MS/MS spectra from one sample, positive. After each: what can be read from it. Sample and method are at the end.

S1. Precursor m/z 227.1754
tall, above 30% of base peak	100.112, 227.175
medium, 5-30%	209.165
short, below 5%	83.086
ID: The ion is C12H23N2O2+. RT 3.9 min.
Peak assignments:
  m/z 227.175 C12H23N2O2+ precursor
  m/z 209.165 C12H21N2O+
  m/z 100.112 C6H14N+
  m/z 83.086 C6H11+

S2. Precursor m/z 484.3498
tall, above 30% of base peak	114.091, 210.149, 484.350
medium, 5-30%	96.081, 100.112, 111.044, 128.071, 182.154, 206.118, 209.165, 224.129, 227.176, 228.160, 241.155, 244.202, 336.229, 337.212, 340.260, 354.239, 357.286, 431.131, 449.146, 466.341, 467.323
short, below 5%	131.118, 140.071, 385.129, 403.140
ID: Likely formula C24H45N5O5 ([M+H]+, ion C24H46N5O5+). RT 3.8 min.
Peak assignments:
  m/z 484.350 C24H46N5O5+ precursor
  m/z 467.323 C24H43N4O5+
  m/z 357.286 C18H37N4O3+
  m/z 354.239 C18H32N3O4+
  m/z 340.260 C18H34N3O3+
  m/z 337.212 C18H29N2O4+
  m/z 336.229 C18H30N3O3+
  m/z 244.202 C12H26N3O2+
  m/z 241.155 C12H21N2O3+
  m/z 228.160 C12H22NO3+
  m/z 227.176 C12H23N2O2+
  m/z 224.129 C12H18NO3+
  m/z 210.149 C12H20NO2+
  m/z 209.165 C12H21N2O+
  m/z 206.118 C12H16NO2+
  m/z 182.154 C11H20NO+
  m/z 140.071 C7H10NO2+
  m/z 131.118 C6H15N2O+
  m/z 128.071 C6H10NO2+
  m/z 114.091 C6H12NO+
  m/z 111.044 C6H7O2+
  m/z 100.112 C6H14N+
  m/z 96.081 C6H10N+

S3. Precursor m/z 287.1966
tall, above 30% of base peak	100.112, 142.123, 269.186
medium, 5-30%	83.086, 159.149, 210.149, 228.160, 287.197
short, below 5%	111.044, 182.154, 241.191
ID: Likely formula C14H26N2O4 ([M+H]+, ion C14H27N2O4+). Class: Fatty Acyls. RT 4.0 min.
Peak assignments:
  m/z 287.197 C14H27N2O4+ precursor
  m/z 269.186 C14H25N2O3+
  m/z 228.160 C12H22NO3+
  m/z 210.149 C12H20NO2+
  m/z 182.154 C11H20NO+
  m/z 159.149 C8H19N2O+
  m/z 142.123 C8H16NO+
  m/z 100.112 C6H14N+
  m/z 83.086 C6H11+
Structure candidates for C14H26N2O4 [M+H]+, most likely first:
  0.17 CC(=O)NCCCCCCNC(=O)CCCCC(=O)O (in silico)
  0.83 other

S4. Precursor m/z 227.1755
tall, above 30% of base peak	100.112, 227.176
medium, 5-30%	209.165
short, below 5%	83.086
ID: The ion is C12H23N2O2+. RT 3.9 min.
Peak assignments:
  m/z 227.176 C12H23N2O2+ precursor
  m/z 209.165 C12H21N2O+
  m/z 100.112 C6H14N+
  m/z 83.086 C6H11+

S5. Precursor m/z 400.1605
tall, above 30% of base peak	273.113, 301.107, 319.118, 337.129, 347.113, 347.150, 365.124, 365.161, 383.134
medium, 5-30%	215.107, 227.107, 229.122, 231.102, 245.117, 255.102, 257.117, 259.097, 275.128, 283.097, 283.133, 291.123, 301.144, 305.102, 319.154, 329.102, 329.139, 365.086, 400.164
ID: The ion is C18H26NO9+. RT 3.7 min.
Peak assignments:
  m/z 400.164 C18H26NO9+ precursor
  m/z 383.134 C18H23O9+
  m/z 365.124 C18H21O8+
  m/z 347.113 C18H19O7+
  m/z 337.129 C17H21O7+
  m/z 329.102 C18H17O6+
  m/z 319.118 C17H19O6+
  m/z 305.102 C16H17O6+
  m/z 301.107 C17H17O5+
  m/z 291.123 C16H19O5+
  m/z 283.097 C17H15O4+
  m/z 275.128 C16H19O4+
  m/z 273.113 C16H17O4+
  m/z 259.097 C15H15O4+
  m/z 257.117 C16H17O3+
  m/z 255.102 C16H15O3+
  m/z 245.117 C15H17O3+
  m/z 231.102 C14H15O3+
  m/z 229.122 C15H17O2+
  m/z 227.107 C15H15O2+
  m/z 215.107 C14H15O2+

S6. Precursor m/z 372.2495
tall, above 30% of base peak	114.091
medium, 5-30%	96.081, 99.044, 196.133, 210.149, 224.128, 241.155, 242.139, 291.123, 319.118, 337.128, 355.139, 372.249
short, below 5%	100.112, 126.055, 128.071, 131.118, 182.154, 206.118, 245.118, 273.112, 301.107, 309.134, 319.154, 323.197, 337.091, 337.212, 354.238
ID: Likely formula C18H33N3O5 ([M+H]+, ion C18H34N3O5+). RT 3.7 min.
Peak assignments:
  m/z 372.249 C18H34N3O5+ precursor
  m/z 242.139 C12H20NO4+
  m/z 241.155 C12H21N2O3+
  m/z 224.128 C12H18NO3+
  m/z 210.149 C12H20NO2+
  m/z 196.133 C11H18NO2+
  m/z 128.071 C6H10NO2+
  m/z 114.091 C6H12NO+
  m/z 99.044 C5H7O2+
  m/z 96.081 C6H10N+

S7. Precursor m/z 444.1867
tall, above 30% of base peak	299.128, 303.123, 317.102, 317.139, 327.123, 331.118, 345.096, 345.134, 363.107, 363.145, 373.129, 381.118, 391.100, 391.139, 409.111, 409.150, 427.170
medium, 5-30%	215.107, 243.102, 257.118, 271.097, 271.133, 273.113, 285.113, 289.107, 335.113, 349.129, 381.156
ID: Likely formula C20H26O10 ([M+NH4]+, ion C20H30NO10+). RT 3.8 min.
Peak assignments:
  m/z 409.150 C20H25O9+
  m/z 391.139 C20H23O8+
  m/z 381.118 C18H21O9+
  m/z 373.129 C20H21O7+
  m/z 363.145 C19H23O7+
  m/z 363.107 C18H19O8+
  m/z 349.129 C18H21O7+
  m/z 345.134 C19H21O6+
  m/z 345.096 C18H17O7+
  m/z 335.113 C17H19O7+
  m/z 331.118 C18H19O6+
  m/z 327.123 C19H19O5+
  m/z 317.139 C18H21O5+
  m/z 317.102 C17H17O6+
  m/z 303.123 C17H19O5+
  m/z 299.128 C18H19O4+
  m/z 285.113 C17H17O4+
  m/z 271.133 C17H19O3+
  m/z 243.102 C15H15O3+
  m/z 215.107 C14H15O2+

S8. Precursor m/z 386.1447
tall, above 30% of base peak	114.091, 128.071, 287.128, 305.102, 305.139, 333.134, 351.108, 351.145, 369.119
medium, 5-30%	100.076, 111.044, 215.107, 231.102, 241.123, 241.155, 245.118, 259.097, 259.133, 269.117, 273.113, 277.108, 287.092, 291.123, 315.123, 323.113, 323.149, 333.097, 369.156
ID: The ion is C17H24NO9+. RT 3.9 min.
Peak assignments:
  m/z 369.119 C17H21O9+
  m/z 351.108 C17H19O8+
  m/z 333.097 C17H17O7+
  m/z 323.113 C16H19O7+
  m/z 305.102 C16H17O6+
  m/z 291.123 C16H19O5+
  m/z 287.092 C16H15O5+
  m/z 277.108 C15H17O5+
  m/z 273.113 C16H17O4+
  m/z 259.133 C16H19O3+
  m/z 259.097 C15H15O4+
  m/z 245.118 C15H17O3+
  m/z 241.123 C16H17O2+
  m/z 231.102 C14H15O3+
  m/z 215.107 C14H15O2+
  m/z 111.044 C6H7O2+

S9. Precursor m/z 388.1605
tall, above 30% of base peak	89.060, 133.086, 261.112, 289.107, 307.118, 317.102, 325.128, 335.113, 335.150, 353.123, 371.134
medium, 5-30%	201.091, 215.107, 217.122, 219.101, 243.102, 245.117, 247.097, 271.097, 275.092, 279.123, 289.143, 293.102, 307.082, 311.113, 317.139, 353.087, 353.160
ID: The ion is C17H26NO9+. RT 3.7 min.
Peak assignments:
  m/z 371.134 C17H23O9+
  m/z 353.123 C17H21O8+
  m/z 335.113 C17H19O7+
  m/z 325.128 C16H21O7+
  m/z 317.102 C17H17O6+
  m/z 311.113 C15H19O7+
  m/z 307.118 C16H19O6+
  m/z 307.082 C15H15O7+
  m/z 293.102 C15H17O6+
  m/z 289.107 C16H17O5+
  m/z 279.123 C15H19O5+
  m/z 275.092 C15H15O5+
  m/z 271.097 C16H15O4+
  m/z 261.112 C15H17O4+
  m/z 247.097 C14H15O4+
  m/z 245.117 C15H17O3+
  m/z 243.102 C15H15O3+
  m/z 219.101 C13H15O3+
  m/z 217.122 C14H17O2+
  m/z 215.107 C14H15O2+
  m/z 201.091 C13H13O2+
  m/z 133.086 C6H13O3+
  m/z 89.060 C4H9O2+

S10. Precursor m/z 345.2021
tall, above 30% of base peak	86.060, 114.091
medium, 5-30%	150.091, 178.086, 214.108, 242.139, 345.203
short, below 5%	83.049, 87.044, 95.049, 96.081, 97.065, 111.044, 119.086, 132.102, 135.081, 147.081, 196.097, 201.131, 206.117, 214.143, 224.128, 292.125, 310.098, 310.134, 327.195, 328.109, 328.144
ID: Likely formula C16H28N2O6 ([M+H]+, ion C16H29N2O6+). Class: Carboxylic acids and derivatives. RT 3.7 min.
Peak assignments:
  m/z 345.203 C16H29N2O6+ precursor
  m/z 242.139 C12H20NO4+
  m/z 214.108 C10H16NO4+
  m/z 196.097 C10H14NO3+
  m/z 178.086 C10H12NO2+
  m/z 150.091 C9H12NO+
  m/z 114.091 C6H12NO+
  m/z 86.060 C4H8NO+
Structure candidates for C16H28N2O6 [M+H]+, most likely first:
  0.15 O=C(O)CCCNC(=O)CCCCCCC(=O)NCCCC(=O)O
  0.14 O=C(O)CCCCCNC(=O)CCCCC(=O)NCCCC(=O)O (in silico)
  0.71 other

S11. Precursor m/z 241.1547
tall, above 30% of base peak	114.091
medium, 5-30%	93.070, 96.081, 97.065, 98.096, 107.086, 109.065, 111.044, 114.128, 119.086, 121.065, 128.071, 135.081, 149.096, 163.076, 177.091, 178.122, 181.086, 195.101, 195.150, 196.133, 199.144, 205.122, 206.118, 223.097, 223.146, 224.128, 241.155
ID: The ion is C12H21N2O3+. RT 3.8 min.
Peak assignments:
  m/z 241.155 C12H21N2O3+ precursor
  m/z 224.128 C12H18NO3+
  m/z 206.118 C12H16NO2+
  m/z 199.144 C10H19N2O2+
  m/z 196.133 C11H18NO2+
  m/z 195.150 C11H19N2O+
  m/z 195.101 C11H15O3+
  m/z 181.086 C10H13O3+
  m/z 178.122 C11H16NO+
  m/z 177.091 C11H13O2+
  m/z 163.076 C10H11O2+
  m/z 149.096 C10H13O+
  m/z 135.081 C9H11O+
  m/z 128.071 C6H10NO2+
  m/z 121.065 C8H9O+
  m/z 119.086 C9H11+
  m/z 114.128 C7H16N+
  m/z 114.091 C6H12NO+
  m/z 111.044 C6H7O2+
  m/z 109.065 C7H9O+
  m/z 107.086 C8H11+
  m/z 98.096 C6H12N+
  m/z 97.065 C6H9O+
  m/z 96.081 C6H10N+
  m/z 93.070 C7H9+

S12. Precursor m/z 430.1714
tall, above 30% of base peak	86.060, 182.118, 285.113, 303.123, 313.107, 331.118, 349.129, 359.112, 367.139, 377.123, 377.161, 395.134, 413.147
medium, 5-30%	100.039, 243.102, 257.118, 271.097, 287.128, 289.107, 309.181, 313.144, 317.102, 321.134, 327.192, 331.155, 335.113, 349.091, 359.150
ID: The ion is C19H28NO10+. RT 3.7 min.
Peak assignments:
  m/z 395.134 C19H23O9+
  m/z 377.123 C19H21O8+
  m/z 367.139 C18H23O8+
  m/z 359.112 C19H19O7+
  m/z 349.129 C18H21O7+
  m/z 349.091 C17H17O8+
  m/z 335.113 C17H19O7+
  m/z 331.118 C18H19O6+
  m/z 321.134 C17H21O6+
  m/z 317.102 C17H17O6+
  m/z 313.107 C18H17O5+
  m/z 303.123 C17H19O5+
  m/z 289.107 C16H17O5+
  m/z 287.128 C17H19O4+
  m/z 285.113 C17H17O4+
  m/z 271.097 C16H15O4+
  m/z 257.118 C16H17O3+
  m/z 182.118 C10H16NO2+

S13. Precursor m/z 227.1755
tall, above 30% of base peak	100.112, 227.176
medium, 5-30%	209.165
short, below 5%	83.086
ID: The ion is C12H23N2O2+. RT 3.8 min.
Peak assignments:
  m/z 227.176 C12H23N2O2+ precursor
  m/z 209.165 C12H21N2O+
  m/z 100.112 C6H14N+
  m/z 83.086 C6H11+

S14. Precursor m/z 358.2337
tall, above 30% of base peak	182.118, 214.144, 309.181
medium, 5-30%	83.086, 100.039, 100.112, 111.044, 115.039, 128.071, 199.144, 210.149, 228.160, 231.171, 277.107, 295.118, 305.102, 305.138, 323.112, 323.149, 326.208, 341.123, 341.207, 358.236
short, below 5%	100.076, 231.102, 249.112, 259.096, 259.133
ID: Likely formula C17H31N3O5 ([M+H]+, ion C17H32N3O5+). RT 3.9 min.
Peak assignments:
  m/z 358.236 C17H32N3O5+ precursor
  m/z 341.207 C17H29N2O5+
  m/z 326.208 C16H28N3O4+
  m/z 309.181 C16H25N2O4+
  m/z 231.171 C11H23N2O3+
  m/z 228.160 C12H22NO3+
  m/z 214.144 C11H20NO3+
  m/z 210.149 C12H20NO2+
  m/z 199.144 C10H19N2O2+
  m/z 182.118 C10H16NO2+
  m/z 128.071 C6H10NO2+
  m/z 115.039 C5H7O3+
  m/z 111.044 C6H7O2+
  m/z 100.112 C6H14N+
  m/z 100.076 C5H10NO+
  m/z 100.039 C4H6NO2+
  m/z 83.086 C6H11+

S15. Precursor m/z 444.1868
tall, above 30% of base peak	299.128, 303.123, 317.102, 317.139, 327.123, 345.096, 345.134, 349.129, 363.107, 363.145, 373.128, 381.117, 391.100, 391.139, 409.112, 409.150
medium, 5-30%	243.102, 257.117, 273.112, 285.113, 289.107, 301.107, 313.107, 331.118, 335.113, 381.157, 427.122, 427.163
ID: Likely formula C20H26O10 ([M+NH4]+, ion C20H30NO10+). RT 3.7 min.
Peak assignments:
  m/z 409.150 C20H25O9+
  m/z 391.139 C20H23O8+
  m/z 381.117 C18H21O9+
  m/z 373.128 C20H21O7+
  m/z 363.145 C19H23O7+
  m/z 363.107 C18H19O8+
  m/z 349.129 C18H21O7+
  m/z 345.134 C19H21O6+
  m/z 345.096 C18H17O7+
  m/z 335.113 C17H19O7+
  m/z 331.118 C18H19O6+
  m/z 327.123 C19H19O5+
  m/z 317.139 C18H21O5+
  m/z 317.102 C17H17O6+
  m/z 313.107 C18H17O5+
  m/z 303.123 C17H19O5+
  m/z 301.107 C17H17O5+
  m/z 299.128 C18H19O4+
  m/z 285.113 C17H17O4+
  m/z 243.102 C15H15O3+

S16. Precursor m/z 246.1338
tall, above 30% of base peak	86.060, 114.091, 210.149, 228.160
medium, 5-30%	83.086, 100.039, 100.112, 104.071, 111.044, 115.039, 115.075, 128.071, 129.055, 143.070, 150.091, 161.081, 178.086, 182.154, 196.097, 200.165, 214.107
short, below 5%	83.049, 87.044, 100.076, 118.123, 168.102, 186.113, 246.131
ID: Likely formula C11H19NO5 ([M+H]+, ion C11H20NO5+). RT 3.8 min.
Peak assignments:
  m/z 246.131 C11H20NO5+ precursor
  m/z 214.107 C10H16NO4+
  m/z 196.097 C10H14NO3+
  m/z 186.113 C9H16NO3+
  m/z 178.086 C10H12NO2+
  m/z 168.102 C9H14NO2+
  m/z 161.081 C7H13O4+
  m/z 150.091 C9H12NO+
  m/z 143.070 C7H11O3+
  m/z 129.055 C6H9O3+
  m/z 128.071 C6H10NO2+
  m/z 118.123 C6H16NO+
  m/z 115.075 C6H11O2+
  m/z 115.039 C5H7O3+
  m/z 114.091 C6H12NO+
  m/z 111.044 C6H7O2+
  m/z 104.071 C4H10NO2+
  m/z 100.112 C6H14N+
  m/z 100.076 C5H10NO+
  m/z 100.039 C4H6NO2+
  m/z 86.060 C4H8NO+
  m/z 83.086 C6H11+
  m/z 83.049 C5H7O+

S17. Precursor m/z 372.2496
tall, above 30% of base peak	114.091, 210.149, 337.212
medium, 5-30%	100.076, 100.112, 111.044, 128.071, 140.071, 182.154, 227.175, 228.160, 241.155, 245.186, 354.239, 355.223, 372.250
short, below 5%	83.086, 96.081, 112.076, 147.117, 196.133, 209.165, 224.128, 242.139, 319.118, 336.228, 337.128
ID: Likely formula C18H33N3O5 ([M+H]+, ion C18H34N3O5+). RT 3.8 min.
Peak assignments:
  m/z 372.250 C18H34N3O5+ precursor
  m/z 355.223 C18H31N2O5+
  m/z 354.239 C18H32N3O4+
  m/z 337.212 C18H29N2O4+
  m/z 245.186 C12H25N2O3+
  m/z 241.155 C12H21N2O3+
  m/z 228.160 C12H22NO3+
  m/z 227.175 C12H23N2O2+
  m/z 210.149 C12H20NO2+
  m/z 209.165 C12H21N2O+
  m/z 182.154 C11H20NO+
  m/z 140.071 C7H10NO2+
  m/z 128.071 C6H10NO2+
  m/z 114.091 C6H12NO+
  m/z 111.044 C6H7O2+
  m/z 100.112 C6H14N+
  m/z 100.076 C5H10NO+

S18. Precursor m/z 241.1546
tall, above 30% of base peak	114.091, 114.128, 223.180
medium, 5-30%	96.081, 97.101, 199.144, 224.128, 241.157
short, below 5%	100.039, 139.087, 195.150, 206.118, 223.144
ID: The ion is C12H21N2O3+. RT 4.0 min.
Peak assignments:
  m/z 241.157 C12H21N2O3+ precursor
  m/z 224.128 C12H18NO3+
  m/z 199.144 C10H19N2O2+
  m/z 114.128 C7H16N+
  m/z 114.091 C6H12NO+
  m/z 97.101 C7H13+
  m/z 96.081 C6H10N+

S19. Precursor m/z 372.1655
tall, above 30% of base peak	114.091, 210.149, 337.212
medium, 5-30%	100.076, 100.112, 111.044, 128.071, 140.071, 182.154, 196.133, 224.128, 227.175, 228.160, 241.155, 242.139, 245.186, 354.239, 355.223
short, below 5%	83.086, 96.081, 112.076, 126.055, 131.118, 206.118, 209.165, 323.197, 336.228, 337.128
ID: The ion is C17H26NO8+. RT 3.9 min.
Peak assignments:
  m/z 242.139 C12H20NO4+
  m/z 228.160 C12H22NO3+
  m/z 224.128 C12H18NO3+
  m/z 210.149 C12H20NO2+
  m/z 196.133 C11H18NO2+
  m/z 182.154 C11H20NO+
  m/z 111.044 C6H7O2+

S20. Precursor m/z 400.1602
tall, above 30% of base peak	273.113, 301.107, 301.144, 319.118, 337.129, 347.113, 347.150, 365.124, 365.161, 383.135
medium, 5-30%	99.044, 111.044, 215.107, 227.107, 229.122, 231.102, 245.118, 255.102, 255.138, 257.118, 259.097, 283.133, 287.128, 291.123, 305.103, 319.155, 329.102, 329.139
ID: Likely formula C18H22O9 ([M+NH4]+, ion C18H26NO9+). RT 3.8 min.
Peak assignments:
  m/z 383.135 C18H23O9+
  m/z 365.124 C18H21O8+
  m/z 347.113 C18H19O7+
  m/z 337.129 C17H21O7+
  m/z 329.102 C18H17O6+
  m/z 319.118 C17H19O6+
  m/z 305.103 C16H17O6+
  m/z 301.107 C17H17O5+
  m/z 291.123 C16H19O5+
  m/z 287.128 C17H19O4+
  m/z 273.113 C16H17O4+
  m/z 259.097 C15H15O4+
  m/z 257.118 C16H17O3+
  m/z 255.138 C17H19O2+
  m/z 255.102 C16H15O3+
  m/z 245.118 C15H17O3+
  m/z 231.102 C14H15O3+
  m/z 229.122 C15H17O2+
  m/z 227.107 C15H15O2+
  m/z 215.107 C14H15O2+
  m/z 111.044 C6H7O2+
  m/z 99.044 C5H7O2+

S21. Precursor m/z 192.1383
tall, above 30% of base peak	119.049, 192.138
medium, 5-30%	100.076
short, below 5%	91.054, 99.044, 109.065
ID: The ion is C12H18NO+. Class: Benzene and substituted derivatives. RT 3.8 min.
Peak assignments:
  m/z 192.138 C12H18NO+ precursor
  m/z 119.049 C8H7O+
  m/z 100.076 C5H10NO+

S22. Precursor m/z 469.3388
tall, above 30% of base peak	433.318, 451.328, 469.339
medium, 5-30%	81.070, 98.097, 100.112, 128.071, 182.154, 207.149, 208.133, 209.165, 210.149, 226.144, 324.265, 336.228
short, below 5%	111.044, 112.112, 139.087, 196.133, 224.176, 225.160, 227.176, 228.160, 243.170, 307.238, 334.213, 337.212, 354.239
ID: Likely formula C24H44N4O5 ([M+H]+, ion C24H45N4O5+). Class: Lactams. RT 3.8 min.
Peak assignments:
  m/z 469.339 C24H45N4O5+ precursor
  m/z 451.328 C24H43N4O4+
  m/z 433.318 C24H41N4O3+
  m/z 336.228 C18H30N3O3+
  m/z 324.265 C18H34N3O2+
  m/z 227.176 C12H23N2O2+
  m/z 226.144 C12H20NO3+
  m/z 224.176 C12H22N3O+
  m/z 210.149 C12H20NO2+
  m/z 209.165 C12H21N2O+
  m/z 208.133 C12H18NO2+
  m/z 207.149 C12H19N2O+
  m/z 182.154 C11H20NO+
  m/z 128.071 C6H10NO2+
  m/z 100.112 C6H14N+
  m/z 98.097 C6H12N+
  m/z 81.070 C6H9+

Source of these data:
Source given for the study: environmental samples
MS platform: Q Exactive
Study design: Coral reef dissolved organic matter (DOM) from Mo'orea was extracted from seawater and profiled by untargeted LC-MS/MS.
Setting: coral reef, Mo'orea
Material: seawater DOM (PPL extract)
Method: Q Exactive LC-MS/MS, PPL extract
Data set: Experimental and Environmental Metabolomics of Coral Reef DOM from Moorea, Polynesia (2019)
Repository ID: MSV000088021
